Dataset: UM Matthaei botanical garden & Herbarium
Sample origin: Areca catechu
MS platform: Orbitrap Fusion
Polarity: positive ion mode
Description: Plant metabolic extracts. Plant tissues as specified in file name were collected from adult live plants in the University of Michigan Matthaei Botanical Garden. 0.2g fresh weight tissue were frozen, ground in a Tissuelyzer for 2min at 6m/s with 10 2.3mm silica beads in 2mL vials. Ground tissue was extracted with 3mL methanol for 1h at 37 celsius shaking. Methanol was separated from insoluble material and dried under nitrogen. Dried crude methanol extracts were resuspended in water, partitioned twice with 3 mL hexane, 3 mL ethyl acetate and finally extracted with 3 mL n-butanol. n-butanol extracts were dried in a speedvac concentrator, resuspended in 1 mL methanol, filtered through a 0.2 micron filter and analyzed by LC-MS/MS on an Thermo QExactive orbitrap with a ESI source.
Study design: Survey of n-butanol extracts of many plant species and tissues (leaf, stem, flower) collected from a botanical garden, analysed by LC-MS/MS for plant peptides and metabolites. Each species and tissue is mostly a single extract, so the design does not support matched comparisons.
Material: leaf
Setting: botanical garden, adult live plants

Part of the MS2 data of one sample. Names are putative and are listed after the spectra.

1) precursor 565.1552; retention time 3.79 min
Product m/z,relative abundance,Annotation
295.0604,15.9,C17H11O5+
307.0602,15.7,C18H11O5+
325.0705,37.4,C18H13O6+
337.0707,24.5,C19H13O6+
349.0707,25.1,
355.0807,15.6,C19H15O7+
379.0811,81.8,
391.0812,57.2,
397.0912,19.8,C21H17O8+
409.0915,100.0,
427.1025,96.6,C22H19O9+
433.0915,17.7,C24H17O8+
439.1028,12.8,C23H19O9+
445.1001,12.9,
451.1026,14.3,C24H19O9+
457.1127,18.7,
475.1035,14.9,C26H19O9+ (H10O5 lost)
481.1127,34.2,C25H21O10+ (CH8O4 lost)
493.1129,26.5,C26H21O10+ (H8O4 lost)
499.1244,21.7,C25H23O11+ (CH6O3 lost)
511.1232,61.3,C26H23O11+ (3 H2O lost)
529.1337,24.3,C26H25O12+ (2 H2O lost)
2) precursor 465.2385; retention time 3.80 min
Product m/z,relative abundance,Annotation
70.0658,22.8,C4H8N+
96.0812,96.0,C6H10N+
272.1281,8.1,C16H18NO3+
298.1436,2.8,
329.1858,62.9,C19H25N2O3+
408.1803,13.3,C24H26NO5+ (C3H7N lost)
465.2385,100.0,precursor
3) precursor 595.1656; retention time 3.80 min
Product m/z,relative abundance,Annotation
295.0602,19.4,C17H11O5+
307.0600,23.7,C18H11O5+
325.0705,81.5,C18H13O6+
337.0703,43.8,C19H13O6+
349.0708,24.7,
355.0811,41.9,C19H15O7+
379.0811,86.4,
391.0811,32.9,
403.0809,32.8,
409.0915,70.3,
421.0915,44.4,
427.1027,62.8,C22H19O9+
439.1023,55.4,
457.1130,100.0,C23H21O10+
463.1024,15.9,C25H19O9+
475.1228,19.1,
481.1128,37.9,C25H21O10+
499.1232,18.5,C25H23O11+ (C2H8O4 lost)
511.1232,22.0,C26H23O11+ (CH8O4 lost)
523.1234,26.8,C27H23O11+ (H8O4 lost)
541.1342,29.9,C27H25O12+ (3 H2O lost)
559.1440,23.1,C27H27O13+ (2 H2O lost)
4) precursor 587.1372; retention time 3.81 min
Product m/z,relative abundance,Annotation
407.0718,3.1,
431.0751,2.2,
437.0811,7.5,
449.0839,11.4,C22H18NaO9+
461.0846,4.2,
467.0958,15.1,C22H20NaO10+
479.0937,17.6,
491.0939,2.3,
497.1049,17.7,C23H22NaO11+ (C3H6O3 lost)
509.1046,14.3,C24H22NaO11+ (C2H6O3 lost)
515.0939,2.6,
527.1146,12.0,
533.1038,12.9,
551.1158,31.3,
569.1268,100.0,C26H26NaO13+ (H2O lost)
587.1360,89.6,precursor
5) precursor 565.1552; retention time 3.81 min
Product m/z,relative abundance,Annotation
295.0598,16.5,C17H11O5+
307.0603,14.3,C18H11O5+
325.0705,37.0,C18H13O6+
337.0703,22.0,C19H13O6+
349.0709,23.4,
355.0805,16.3,
379.0808,70.8,
391.0809,53.9,
397.0914,24.6,C21H17O8+
409.0916,100.0,
427.1025,81.8,C22H19O9+
433.0914,22.0,C24H17O8+
445.0983,13.8,C18H21O13+
451.1031,15.2,C24H19O9+
457.1109,18.6,
469.1134,15.5,C24H21O10+ (C2H8O4 lost)
475.1045,13.9,C26H19O9+ (H10O5 lost)
481.1131,32.5,C25H21O10+ (CH8O4 lost)
493.1125,24.8,C26H21O10+ (H8O4 lost)
499.1229,17.7,C25H23O11+ (CH6O3 lost)
511.1238,61.5,C26H23O11+ (3 H2O lost)
529.1340,28.9,C26H25O12+ (2 H2O lost)
6) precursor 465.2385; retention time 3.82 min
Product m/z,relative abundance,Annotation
70.0658,18.7,C4H8N+
96.0812,79.8,C6H10N+
272.1282,6.3,C16H18NO3+
298.1442,2.7,
329.1859,57.5,C19H25N2O3+
408.1805,13.0,C24H26NO5+ (C3H7N lost)
465.2385,100.0,precursor
7) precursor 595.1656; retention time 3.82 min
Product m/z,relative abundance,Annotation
295.0604,21.2,C17H11O5+
307.0602,22.2,C18H11O5+
325.0703,76.0,C18H13O6+
337.0710,49.4,C19H13O6+
349.0708,23.1,
355.0811,39.0,C19H15O7+
379.0813,92.1,
391.0810,36.5,
403.0811,32.3,
409.0915,74.6,
421.0915,52.8,
427.1022,65.6,C22H19O9+
439.1024,54.0,
457.1129,100.0,C23H21O10+
463.1024,16.5,C25H19O9+
475.1229,19.9,
481.1130,40.2,C25H21O10+
499.1247,24.5,C25H23O11+ (C2H8O4 lost)
511.1245,25.0,C26H23O11+ (CH8O4 lost)
523.1238,32.0,C27H23O11+ (H8O4 lost)
541.1339,32.2,C27H25O12+ (3 H2O lost)
559.1440,20.1,C27H27O13+ (2 H2O lost)
8) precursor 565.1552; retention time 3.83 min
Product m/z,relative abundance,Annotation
295.0604,14.1,C17H11O5+
307.0596,16.0,C18H11O5+
325.0705,38.6,C18H13O6+
337.0703,24.1,C19H13O6+
349.0706,25.8,
355.0805,17.0,
379.0812,71.9,
391.0809,51.2,
397.0918,27.7,C21H17O8+
409.0914,100.0,
427.1026,82.1,C22H19O9+
433.0924,20.7,C24H17O8+
445.0962,15.1,
457.1122,19.2,C23H21O10+
463.1035,14.1,C25H19O9+
469.1130,16.1,C24H21O10+ (C2H8O4 lost)
475.1030,16.7,C26H19O9+ (H10O5 lost)
481.1132,38.8,C25H21O10+ (CH8O4 lost)
493.1123,24.6,C26H21O10+ (H8O4 lost)
499.1238,21.8,C25H23O11+ (CH6O3 lost)
511.1233,56.1,C26H23O11+ (3 H2O lost)
529.1335,30.2,C26H25O12+ (2 H2O lost)
9) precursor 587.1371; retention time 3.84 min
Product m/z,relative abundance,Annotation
377.0652,3.0,
407.0742,4.1,C20H16NaO8+
431.0733,4.0,
437.0820,6.8,
449.0851,12.4,C22H18NaO9+
461.0826,3.9,
467.0951,17.9,C22H20NaO10+
479.0946,16.6,C23H20NaO10+
491.0934,6.0,
497.1060,19.1,C23H22NaO11+ (C3H6O3 lost)
509.1058,15.6,C24H22NaO11+ (C2H6O3 lost)
515.0936,4.0,
527.1165,13.1,C24H24NaO12+ (C2H4O2 lost)
533.1037,13.4,
551.1160,29.4,
569.1268,100.0,C26H26NaO13+ (H2O lost)
587.1358,96.2,precursor
10) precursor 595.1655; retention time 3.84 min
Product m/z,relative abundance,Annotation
295.0621,17.2,
307.0610,21.1,C18H11O5+
325.0712,63.0,C18H13O6+
337.0706,40.6,C19H13O6+
349.0714,22.5,
355.0820,30.7,C19H15O7+
361.0718,13.6,
379.0807,67.5,
391.0820,26.7,
403.0811,28.5,
409.0919,53.9,
421.0910,46.0,
427.1020,66.7,C22H19O9+
439.1043,50.8,
457.1127,100.0,C23H21O10+
475.1222,16.3,
481.1126,37.6,C25H21O10+
499.1259,16.8,C25H23O11+ (C2H8O4 lost)
511.1248,13.6,C26H23O11+ (CH8O4 lost)
523.1227,22.7,C27H23O11+ (H8O4 lost)
541.1356,28.0,C27H25O12+ (3 H2O lost)
559.1445,18.5,C27H27O13+ (2 H2O lost)
11) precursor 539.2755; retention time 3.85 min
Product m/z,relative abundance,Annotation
70.0658,5.8,C4H8N+
96.0812,100.0,C6H10N+
176.0832,13.0,C11H12O2+•
207.1016,67.7,C12H15O3+
327.1704,11.4,C19H23N2O3+
329.1870,2.8,
332.1734,8.7,
444.2014,6.2,C24H30NO7+ (C6H9N lost)
482.2182,2.7,
521.2656,5.4,C30H37N2O6+ (H2O lost)
539.2758,21.3,precursor
12) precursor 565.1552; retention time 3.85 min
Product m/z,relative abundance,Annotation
295.0606,15.7,C17H11O5+
307.0599,16.6,C18H11O5+
325.0706,41.2,C18H13O6+
337.0704,28.6,C19H13O6+
349.0708,24.2,
379.0813,89.6,
391.0809,55.5,
397.0916,33.8,C21H17O8+
409.0918,100.0,
427.1026,91.5,C22H19O9+
433.0920,22.5,C24H17O8+
445.1058,16.3,
451.1020,22.4,C24H19O9+
457.1124,23.4,C23H21O10+
469.1133,22.1,C24H21O10+ (C2H8O4 lost)
475.1024,14.6,C26H19O9+ (H10O5 lost)
481.1127,41.0,C25H21O10+ (CH8O4 lost)
493.1137,28.5,C26H21O10+ (H8O4 lost)
499.1238,22.5,C25H23O11+ (CH6O3 lost)
511.1235,59.2,C26H23O11+ (3 H2O lost)
529.1346,31.2,C26H25O12+ (2 H2O lost)
547.1458,14.6,
13) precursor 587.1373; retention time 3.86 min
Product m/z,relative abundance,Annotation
377.0617,2.1,
407.0719,2.9,
419.0727,2.1,
431.0751,3.6,
437.0814,6.1,
449.0840,12.7,C22H18NaO9+
461.0863,4.6,
467.0936,16.3,
479.0949,17.3,C23H20NaO10+
491.0953,5.3,
497.1053,20.0,C23H22NaO11+ (C3H6O3 lost)
509.1056,14.3,C24H22NaO11+ (C2H6O3 lost)
515.0956,3.0,
527.1152,11.3,C24H24NaO12+ (C2H4O2 lost)
533.1055,12.0,
551.1163,29.0,
569.1265,96.4,C26H26NaO13+ (H2O lost)
587.1371,100.0,precursor
14) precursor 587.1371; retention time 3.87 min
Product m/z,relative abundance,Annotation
377.0635,2.9,C19H14NaO7+
407.0716,2.8,
431.0736,3.1,
437.0873,5.8,C23H17O9+
449.0854,9.7,C22H18NaO9+
461.0868,4.3,C25H17O9+
467.0957,15.9,C22H20NaO10+
479.0955,18.2,C23H20NaO10+
491.0953,3.6,
497.1052,19.0,C23H22NaO11+ (C3H6O3 lost)
509.1050,16.4,C24H22NaO11+ (C2H6O3 lost)
515.0947,2.3,
527.1163,10.6,C24H24NaO12+ (C2H4O2 lost)
533.1050,12.3,
551.1155,30.5,
569.1263,100.0,C26H26NaO13+ (H2O lost)
587.1372,97.7,precursor
15) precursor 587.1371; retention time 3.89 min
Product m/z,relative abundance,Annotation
377.0635,2.6,C19H14NaO7+
407.0741,3.8,C20H16NaO8+
431.0731,2.9,
437.0840,5.6,C21H18NaO9+
449.0834,10.9,C22H18NaO9+
461.0832,3.1,
467.0942,20.0,C22H20NaO10+
479.0947,15.5,C23H20NaO10+
491.0932,5.2,
497.1041,19.2,
509.1066,15.8,C24H22NaO11+ (C2H6O3 lost)
521.1027,2.2,
527.1153,12.3,C24H24NaO12+ (C2H4O2 lost)
533.1055,12.4,
551.1163,31.0,
569.1266,99.4,C26H26NaO13+ (H2O lost)
587.1371,100.0,precursor
16) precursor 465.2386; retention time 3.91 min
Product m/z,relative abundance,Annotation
70.0658,20.6,C4H8N+
96.0812,91.2,C6H10N+
272.1282,8.6,C16H18NO3+
298.1448,2.1,
329.1858,59.1,C19H25N2O3+
408.1804,13.7,C24H26NO5+ (C3H7N lost)
465.2384,100.0,precursor
17) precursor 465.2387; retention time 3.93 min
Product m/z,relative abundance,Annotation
70.0658,18.3,C4H8N+
85.0288,1.9,
96.0812,81.3,C6H10N+
145.0490,1.7,
272.1278,7.5,C16H18NO3+
298.1433,2.2,
329.1859,55.4,C19H25N2O3+
408.1806,12.4,C24H26NO5+ (C3H7N lost)
465.2384,100.0,precursor
18) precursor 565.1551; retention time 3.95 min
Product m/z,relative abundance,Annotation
295.0598,13.8,C17H11O5+
307.0601,12.5,C18H11O5+
325.0704,35.8,C18H13O6+
337.0706,25.1,C19H13O6+
349.0706,23.2,
355.0805,15.0,
361.0714,10.1,
379.0812,64.5,
391.0809,57.2,
397.0915,11.6,
409.0916,100.0,
427.1024,83.9,C22H19O9+
433.0914,15.4,C24H17O8+
445.0918,10.3,C25H17O8+
457.1130,13.3,
463.1033,11.5,C25H19O9+
475.1044,13.3,C26H19O9+ (H10O5 lost)
481.1127,24.2,C25H21O10+ (CH8O4 lost)
493.1132,20.4,C26H21O10+ (H8O4 lost)
499.1227,12.6,C25H23O11+ (CH6O3 lost)
511.1236,52.4,C26H23O11+ (3 H2O lost)
529.1337,22.3,C26H25O12+ (2 H2O lost)
19) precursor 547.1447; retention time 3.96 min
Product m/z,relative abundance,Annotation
295.0601,20.0,C17H11O5+
307.0596,12.4,C18H11O5+
325.0704,29.5,C18H13O6+
337.0703,13.8,C19H13O6+
349.0704,30.5,C20H13O6+
361.0709,18.0,
379.0811,88.9,C21H15O7+
391.0809,66.4,
403.0812,9.8,C23H15O7+
409.0916,100.0,C22H17O8+
421.0914,9.3,C23H17O8+
427.1025,90.2,C22H19O9+
433.0923,23.1,C24H17O8+
445.0906,13.2,
463.1017,18.8,C25H19O9+ (CH8O4 lost)
475.1025,13.2,C26H19O9+ (H8O4 lost)
481.1125,48.3,C25H21O10+ (CH6O3 lost)
493.1121,22.1,C26H21O10+ (3 H2O lost)
499.1241,20.3,C25H23O11+ (CH4O2 lost)
511.1237,68.6,C26H23O11+ (2 H2O lost)
529.1338,24.5,C26H25O12+ (H2O lost)
547.1439,10.9,precursor
20) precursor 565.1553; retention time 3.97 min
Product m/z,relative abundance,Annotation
295.0600,14.2,C17H11O5+
307.0604,13.9,C18H11O5+
325.0708,35.5,C18H13O6+
337.0707,24.0,C19H13O6+
349.0705,22.6,
355.0811,15.4,C19H15O7+
361.0699,11.7,
379.0811,60.6,
391.0811,56.3,
409.0917,100.0,
421.0929,8.6,C23H17O8+
427.1024,70.7,C22H19O9+
433.0922,15.5,C24H17O8+
445.0907,9.8,
457.1086,10.7,
463.1032,10.1,C25H19O9+
475.1053,12.5,
481.1131,25.5,C25H21O10+ (CH8O4 lost)
493.1136,16.5,C26H21O10+ (H8O4 lost)
499.1239,11.2,C25H23O11+ (CH6O3 lost)
511.1238,53.3,C26H23O11+ (3 H2O lost)
529.1340,19.8,C26H25O12+ (2 H2O lost)
21) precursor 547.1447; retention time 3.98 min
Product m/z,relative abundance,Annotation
295.0591,20.8,
307.0607,12.4,C18H11O5+
325.0703,30.6,C18H13O6+
337.0706,16.7,C19H13O6+
349.0707,36.0,C20H13O6+
361.0712,18.1,
379.0810,98.0,C21H15O7+
391.0810,55.1,
397.0933,18.8,C21H17O8+
403.0826,13.3,C23H15O7+
409.0919,100.0,C22H17O8+
427.1025,92.8,C22H19O9+
433.0912,27.8,C24H17O8+
445.0927,14.5,C25H17O8+
451.1023,12.5,C24H19O9+ (C2H8O4 lost)
463.1038,17.7,C25H19O9+ (CH8O4 lost)
475.1041,16.8,C26H19O9+ (H8O4 lost)
481.1130,50.9,C25H21O10+ (CH6O3 lost)
493.1114,26.9,
499.1246,25.6,C25H23O11+ (CH4O2 lost)
511.1236,73.8,C26H23O11+ (2 H2O lost)
529.1326,29.7,
22) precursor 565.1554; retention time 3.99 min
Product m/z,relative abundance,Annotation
295.0601,11.0,C17H11O5+
307.0595,14.2,C18H11O5+
325.0706,35.3,C18H13O6+
337.0707,27.0,C19H13O6+
349.0698,21.4,
355.0786,16.4,
379.0815,67.6,
391.0814,53.1,
397.0940,18.5,
409.0913,100.0,
421.0891,13.1,
427.1027,71.8,C22H19O9+
433.0920,17.5,C24H17O8+
445.1046,11.3,
457.1068,15.9,
469.1125,11.1,C24H21O10+ (C2H8O4 lost)
475.1030,14.0,C26H19O9+ (H10O5 lost)
481.1125,28.7,C25H21O10+ (CH8O4 lost)
493.1133,21.9,C26H21O10+ (H8O4 lost)
499.1223,17.7,
511.1238,49.0,C26H23O11+ (3 H2O lost)
529.1349,26.1,C26H25O12+ (2 H2O lost)
23) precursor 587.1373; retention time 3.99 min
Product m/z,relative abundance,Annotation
96.0812,2.8,
431.0715,2.4,
437.0858,7.8,C21H18NaO9+
449.0854,8.6,C22H18NaO9+
461.0817,2.2,
467.0944,17.4,C22H20NaO10+
479.0958,16.4,C23H20NaO10+
491.0962,4.3,
497.1053,18.3,C23H22NaO11+ (C3H6O3 lost)
509.1041,14.3,
515.0924,2.7,
527.1159,9.7,C24H24NaO12+ (C2H4O2 lost)
533.1069,11.1,
551.1165,29.2,
569.1265,100.0,C26H26NaO13+ (H2O lost)
587.1372,84.3,precursor
24) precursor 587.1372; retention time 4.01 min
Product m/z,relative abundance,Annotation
377.0618,2.4,
407.0736,3.3,C20H16NaO8+
431.0741,2.4,
437.0853,7.3,C21H18NaO9+
449.0853,7.7,C22H18NaO9+
461.0809,4.6,
467.0950,16.0,C22H20NaO10+
479.0942,17.6,C23H20NaO10+
491.0955,5.0,
497.1056,17.7,C23H22NaO11+ (C3H6O3 lost)
509.1060,19.0,C24H22NaO11+ (C2H6O3 lost)
527.1177,8.2,C24H24NaO12+ (C2H4O2 lost)
533.1057,11.6,
551.1165,32.1,
569.1268,100.0,C26H26NaO13+ (H2O lost)
587.1373,84.3,precursor
25) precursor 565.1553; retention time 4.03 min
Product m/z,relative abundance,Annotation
307.0595,16.9,
325.0705,42.7,C18H13O6+
337.0706,26.2,C19H13O6+
349.0700,32.0,
379.0811,89.8,
391.0810,57.3,
397.0918,38.8,C21H17O8+
409.0915,100.0,
421.0916,17.7,C23H17O8+
427.1024,91.6,C22H19O9+
433.0905,27.0,
445.1018,19.8,
451.1019,20.9,C24H19O9+
457.1114,21.3,
469.1135,20.8,C24H21O10+ (C2H8O4 lost)
475.1027,18.3,C26H19O9+ (H10O5 lost)
481.1129,37.1,C25H21O10+ (CH8O4 lost)
493.1128,27.4,C26H21O10+ (H8O4 lost)
499.1237,22.2,C25H23O11+ (CH6O3 lost)
511.1236,62.5,C26H23O11+ (3 H2O lost)
529.1348,33.0,C26H25O12+ (2 H2O lost)
547.1456,16.4,

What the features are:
1 (565.1552): [M+H]+, C26H28O14, O=c1cc(-c2ccc(O)cc2)oc2c(C3OC(CO)C(O)C(O)C3O)c(O)c(C3OCC(O)C(O)C3O)c(O)c12, Isoschaftoside [level 2] Could also be Schaftoside (O=c1cc(-c2ccc(O)cc2)oc2c(C3OCC(O)C(O)C3O)c(O)c(C3OC(CO)C(O)C(O)C3O)c(O)c12). Belongs to Phenylpropanoids and polyketides / Flavonoids.
2 (465.2385): Ion formula C27H33N2O5+; adduct and structure open.
3 (595.1656): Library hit: Vicenin 2; C27H30O15; [M+H]+; O=c1cc(-c2ccc(O)cc2)oc2c(C3OC(CO)C(O)C(O)C3O)c(O)c(C3OC(CO)C(O)C(O)C3O)c(O)c12. Belongs to Phenylpropanoids and polyketides > Flavonoids.
4 (587.1372): Tentative: Schaftoside (C26H28O14, [M+Na]+), O=c1cc(-c2ccc(O)cc2)oc2c(C3OCC(O)C(O)C3O)c(O)c(C3OC(CO)C(O)C(O)C3O)c(O)c12, or a close isomer. Could also be Isoschaftoside (O=c1cc(-c2ccc(O)cc2)oc2c(C3OC(CO)C(O)C(O)C3O)c(O)c(C3OCC(O)C(O)C3O)c(O)c12). Belongs to Flavonoids.
5 (565.1552): C26H28O14, seen as [M+H]+. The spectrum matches Isoschaftoside, O=c1cc(-c2ccc(O)cc2)oc2c(C3OC(CO)C(O)C(O)C3O)c(O)c(C3OCC(O)C(O)C3O)c(O)c12 (MSI level 2). Could also be Schaftoside (O=c1cc(-c2ccc(O)cc2)oc2c(C3OCC(O)C(O)C3O)c(O)c(C3OC(CO)C(O)C(O)C3O)c(O)c12). Belongs to Flavonoids.
6 (465.2385): Ion formula C27H33N2O5+; adduct and structure open.
7 (595.1656): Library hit: Vicenin 2; C27H30O15; [M+H]+; O=c1cc(-c2ccc(O)cc2)oc2c(C3OC(CO)C(O)C(O)C3O)c(O)c(C3OC(CO)C(O)C(O)C3O)c(O)c12. Compound class: Flavonoids.
8 (565.1552): [M+H]+ of Isoschaftoside (C26H28O14); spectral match. O=c1cc(-c2ccc(O)cc2)oc2c(C3OC(CO)C(O)C(O)C3O)c(O)c(C3OCC(O)C(O)C3O)c(O)c12 Ambiguous: Schaftoside (O=c1cc(-c2ccc(O)cc2)oc2c(C3OCC(O)C(O)C3O)c(O)c(C3OC(CO)C(O)C(O)C3O)c(O)c12) fits too. Compound class: Flavonoids.
9 (587.1371): C26H28O14, [M+Na]+: Schaftoside or an isomer (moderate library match). c1cc(O)ccc1-c1cc(=O)c2c(O)c(C3OC(CO)C(O)C(O)C3O)c(O)c(C3OCC(O)C(O)C3O)c2o1 The isomer Isoschaftoside (O=c1cc(-c2ccc(O)cc2)oc2c(C3OC(CO)C(O)C(O)C3O)c(O)c(C3OCC(O)C(O)C3O)c(O)c12) fits about as well. Compound class: Phenylpropanoids and polyketides > Flavonoids.
10 (595.1655): [M+H]+, C27H30O15, O=c1cc(-c2ccc(O)cc2)oc2c(C3OC(CO)C(O)C(O)C3O)c(O)c(C3OC(CO)C(O)C(O)C3O)c(O)c12, Vicenin 2 [level 2]. Belongs to Phenylpropanoids and polyketides > Flavonoids.
11 (539.2755): Formula only (level 4): C30H38N2O7, [M+H]+.
12 (565.1552): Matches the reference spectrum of Isoschaftoside. Formula C26H28O14, ion [M+H]+, structure O=c1cc(-c2ccc(O)cc2)oc2c(C3OC(CO)C(O)C(O)C3O)c(O)c(C3OCC(O)C(O)C3O)c(O)c12. Could also be Schaftoside (O=c1cc(-c2ccc(O)cc2)oc2c(C3OCC(O)C(O)C3O)c(O)c(C3OC(CO)C(O)C(O)C3O)c(O)c12). (Flavonoids)
13 (587.1373): Level 3: C26H28O14 | [M+Na]+ | Schaftoside or isomer | O=c1cc(-c2ccc(O)cc2)oc2c(C3OCC(O)C(O)C3O)c(O)c(C3OC(CO)C(O)C(O)C3O)c(O)c12 Ambiguous: Isoschaftoside (O=c1cc(-c2ccc(O)cc2)oc2c(C3OC(CO)C(O)C(O)C3O)c(O)c(C3OCC(O)C(O)C3O)c(O)c12) fits too. Class: Flavonoids.
14 (587.1371): Tentative: Schaftoside (C26H28O14, [M+Na]+), O=c1cc(-c2ccc(O)cc2)oc2c(C3OCC(O)C(O)C3O)c(O)c(C3OC(CO)C(O)C(O)C3O)c(O)c12, or a close isomer. Ambiguous: Isoschaftoside (O=c1cc(-c2ccc(O)cc2)oc2c(C3OC(CO)C(O)C(O)C3O)c(O)c(C3OCC(O)C(O)C3O)c(O)c12) fits too. Class: Phenylpropanoids and polyketides > Flavonoids.
15 (587.1371): Formula C26H28O14, ion [M+Na]+. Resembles Schaftoside (O=c1cc(-c2ccc(O)cc2)oc2c(C3OCC(O)C(O)C3O)c(O)c(C3OC(CO)C(O)C(O)C3O)c(O)c12) but not peak for peak; possibly an isomer. Could also be Isoschaftoside (O=c1cc(-c2ccc(O)cc2)oc2c(C3OC(CO)C(O)C(O)C3O)c(O)c(C3OCC(O)C(O)C3O)c(O)c12). (Flavonoids)
16 (465.2386): Ion formula C27H33N2O5+; adduct and structure open.
17 (465.2387): Ion formula C27H33N2O5+; adduct and structure open.
18 (565.1551): [M+H]+, C26H28O14, O=c1cc(-c2ccc(O)cc2)oc2c(C3OC(CO)C(O)C(O)C3O)c(O)c(C3OCC(O)C(O)C3O)c(O)c12, Isoschaftoside [level 2] Alternative with the same formula: Schaftoside (O=c1cc(-c2ccc(O)cc2)oc2c(C3OCC(O)C(O)C3O)c(O)c(C3OC(CO)C(O)C(O)C3O)c(O)c12). (Phenylpropanoids and polyketides > Flavonoids)
19 (547.1447): Ion formula C26H27O13+; adduct and structure open. Class: Flavonoids.
20 (565.1553): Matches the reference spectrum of Isoschaftoside. Formula C26H28O14, ion [M+H]+, structure O=c1cc(-c2ccc(O)cc2)oc2c(C3OC(CO)C(O)C(O)C3O)c(O)c(C3OCC(O)C(O)C3O)c(O)c12. Could also be Schaftoside (O=c1cc(-c2ccc(O)cc2)oc2c(C3OCC(O)C(O)C3O)c(O)c(C3OC(CO)C(O)C(O)C3O)c(O)c12). Class: Flavonoids.
21 (547.1447): Ion formula C26H27O13+; adduct and structure open. Class: Flavonoids.
22 (565.1554): [M+H]+, C26H28O14, O=c1cc(-c2ccc(O)cc2)oc2c(C3OC(CO)C(O)C(O)C3O)c(O)c(C3OCC(O)C(O)C3O)c(O)c12, Isoschaftoside [level 2] Ambiguous: Schaftoside (O=c1cc(-c2ccc(O)cc2)oc2c(C3OCC(O)C(O)C3O)c(O)c(C3OC(CO)C(O)C(O)C3O)c(O)c12) fits too. Belongs to Phenylpropanoids and polyketides > Flavonoids.
23 (587.1373): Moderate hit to Schaftoside, Oc1ccc(-c2cc(=O)c3c(O)c(C4OC(CO)C(O)C(O)C4O)c(O)c(C4OCC(O)C(O)C4O)c3o2)cc1; C26H28O14 as [M+Na]+. The formula is firmer than the structure. Could also be Isoschaftoside (O=c1cc(-c2ccc(O)cc2)oc2c(C3OC(CO)C(O)C(O)C3O)c(O)c(C3OCC(O)C(O)C3O)c(O)c12). (Phenylpropanoids and polyketides / Flavonoids)
24 (587.1372): Tentative: Schaftoside (C26H28O14, [M+Na]+), O=c1cc(-c2ccc(O)cc2)oc2c(C3OCC(O)C(O)C3O)c(O)c(C3OC(CO)C(O)C(O)C3O)c(O)c12, or a close isomer. The spectrum does not separate it from Isoschaftoside (O=c1cc(-c2ccc(O)cc2)oc2c(C3OC(CO)C(O)C(O)C3O)c(O)c(C3OCC(O)C(O)C3O)c(O)c12). (Phenylpropanoids and polyketides > Flavonoids)
25 (565.1553): Putatively Isoschaftoside (C26H28O14, [M+H]+): c1(-c2ccc(O)cc2)cc(=O)c2c(O)c(C3OCC(O)C(O)C3O)c(O)c(C3OC(CO)C(O)C(O)C3O)c2o1 Could also be Schaftoside (O=c1cc(-c2ccc(O)cc2)oc2c(C3OCC(O)C(O)C3O)c(O)c(C3OC(CO)C(O)C(O)C3O)c(O)c12). Belongs to Phenylpropanoids and polyketides > Flavonoids.
